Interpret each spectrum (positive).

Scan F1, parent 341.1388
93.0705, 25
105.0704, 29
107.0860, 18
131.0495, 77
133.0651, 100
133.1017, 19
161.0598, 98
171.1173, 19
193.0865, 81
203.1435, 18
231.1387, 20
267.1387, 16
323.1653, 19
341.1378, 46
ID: Composition C20H21O5+; not identified further. (p = 0.96). Retention 318 s.
Peak formulas, by exact mass: 93.0705 C7H9+ | 105.0704 C8H9+ | 107.0860 C8H11+ | 131.0495 C9H7O+ | 133.0651 C9H9O+ | 133.1017 C10H13+ | 161.0598 C10H9O2+ | 171.1173 C13H15+ | 193.0865 C11H13O3+ | 267.1387 C18H19O2+ (C2H2O3 lost) | 341.1378 C20H21O5+ (precursor)
Ranked candidates for C20H22O6 [M+H-H2O]+: COc1cc(C=CCOC(=O)C=CC2C=CC(O)=CC2)cc(OC)c1O 0.05 | COC(=O)C1=COC(O)C2C1CC(OC(=O)C=Cc1ccccc1)C2C (in silico) 0.05 | not listed 0.90

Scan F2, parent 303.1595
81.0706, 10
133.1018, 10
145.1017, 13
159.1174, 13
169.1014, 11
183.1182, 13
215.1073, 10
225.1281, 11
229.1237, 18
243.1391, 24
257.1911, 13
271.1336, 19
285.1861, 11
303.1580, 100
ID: Not annotated. Retention 326 s.

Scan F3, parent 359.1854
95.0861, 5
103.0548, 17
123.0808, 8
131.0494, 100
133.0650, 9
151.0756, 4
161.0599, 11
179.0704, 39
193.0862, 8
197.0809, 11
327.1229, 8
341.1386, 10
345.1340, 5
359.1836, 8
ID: Composition C21H27O5+; not identified further. (p = 0.93). Retention 320 s.
Peak formulas, by exact mass: 95.0861 C7H11+ | 103.0548 C8H7+ | 123.0808 C8H11O+ | 131.0494 C9H7O+ | 133.0650 C9H9O+ | 151.0756 C9H11O2+ | 161.0599 C10H9O2+ | 179.0704 C10H11O3+ | 193.0862 C11H13O3+ | 197.0809 C10H13O4+ | 359.1836 C21H27O5+ (precursor)

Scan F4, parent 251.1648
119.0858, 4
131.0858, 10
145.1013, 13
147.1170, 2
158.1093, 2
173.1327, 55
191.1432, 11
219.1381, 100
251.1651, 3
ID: Composition C15H23O3+; not identified further. (p = 1.00). Retention 319 s.
Peak formulas, by exact mass: 131.0858 C10H11+ | 145.1013 C11H13+ | 173.1327 C13H17+ (C2H6O3 lost) | 191.1432 C13H19O+ (C2H4O2 lost) | 219.1381 C14H19O2+ (CH4O lost) | 251.1651 C15H23O3+ (precursor)

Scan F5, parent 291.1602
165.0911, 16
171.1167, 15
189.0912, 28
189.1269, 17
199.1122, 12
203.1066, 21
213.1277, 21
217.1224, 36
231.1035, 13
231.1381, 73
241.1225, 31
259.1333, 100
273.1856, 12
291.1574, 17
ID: Composition C17H23O4+; not identified further. (p = 1.00). Retention 325 s.
Peak formulas, by exact mass: 165.0911 C10H13O2+ | 171.1167 C13H15+ | 189.0912 C12H13O2+ | 199.1122 C14H15O+ (C3H8O3 lost) | 203.1066 C13H15O2+ (C4H8O2 lost) | 213.1277 C15H17O+ (C2H6O3 lost) | 217.1224 C14H17O2+ (C3H6O2 lost) | 231.1035 C14H15O3+ (C3H8O lost) | 231.1381 C15H19O2+ (C2H4O2 lost) | 241.1225 C16H17O2+ (CH6O2 lost) | 259.1333 C16H19O3+ (CH4O lost) | 291.1574 C17H23O4+ (precursor)

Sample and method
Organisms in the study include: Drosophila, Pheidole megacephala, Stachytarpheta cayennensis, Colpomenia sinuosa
Mass spectrometer: Q Exactive
This injection: latitude and longitude as deposited: 21.62 N, 158.01 W; method: C18 reverse phase, positive mode, Q Exactive; material: seawater dissolved organic matter; extract: methanol (100%)
Dataset: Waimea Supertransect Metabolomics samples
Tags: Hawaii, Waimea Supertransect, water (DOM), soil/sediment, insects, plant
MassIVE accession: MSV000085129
